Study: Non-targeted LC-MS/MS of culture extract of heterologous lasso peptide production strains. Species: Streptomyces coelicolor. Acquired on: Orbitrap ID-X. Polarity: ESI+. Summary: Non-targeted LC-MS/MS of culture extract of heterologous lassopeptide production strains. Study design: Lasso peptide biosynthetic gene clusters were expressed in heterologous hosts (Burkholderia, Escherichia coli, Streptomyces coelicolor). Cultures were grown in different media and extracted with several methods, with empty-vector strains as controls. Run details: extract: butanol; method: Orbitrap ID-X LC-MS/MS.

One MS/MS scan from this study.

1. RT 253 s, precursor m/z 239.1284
{"peaks": [[55.0542,21,"C4H7+"],[55.9343,8],[67.0541,57,"C5H7+"],[69.0698,8,"C5H9+"],[71.0492,10,"C4H7O+"],[79.0543,22,"C6H7+"],[81.0698,35,"C6H9+"],[83.0493,9,"C5H7O+"],[89.0598,8,"C4H9O2+"],[91.0542,16,"C7H7+"],[93.0698,17,"C7H9+"],[94.0287,10],[95.0494,9,"C6H7O+"],[95.0854,19,"C7H11+"],[105.0700,18,"C8H9+"],[107.0853,22,"C8H11+"],[109.1012,100,"C8H13+"],[119.0859,8,"C9H11+"],[121.1011,6,"C9H13+"],[123.1165,8,"C9H15+"],[131.0860,11,"C10H11+"],[133.0649,9,"C9H9O+"],[133.1012,10,"C10H13+"],[143.0336,6,"C6H7O4+"],[147.1171,11,"C11H15+"],[157.1011,8,"C12H13+"],[175.1122,8,"C12H15O+"],[221.1182,7]]}
Annotation?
Likely formula C13H18O4 ([M+H]+, ion C13H19O4+).
Ranked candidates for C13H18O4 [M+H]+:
CC(=O)C12OC3CCCC(C)C3(C)C1OC2=O, p=0.06
Sporothriolide, C=C1C(=O)OC2C(CCCCCC)OC(=O)C12, p=0.06
3-(3-cyclohexyl-1-hydroxypropylidene)oxolane-2,4-dione, O=C1COC(=O)C1=C(O)CCC1CCCCC1, p=0.04
4-acetyl-2-(cyclohexylmethyl)-3-hydroxy-2H-furan-5-one, CC(=O)C1=C(O)C(CC2CCCCC2)OC1=O, p=0.03
none of these, p=0.81
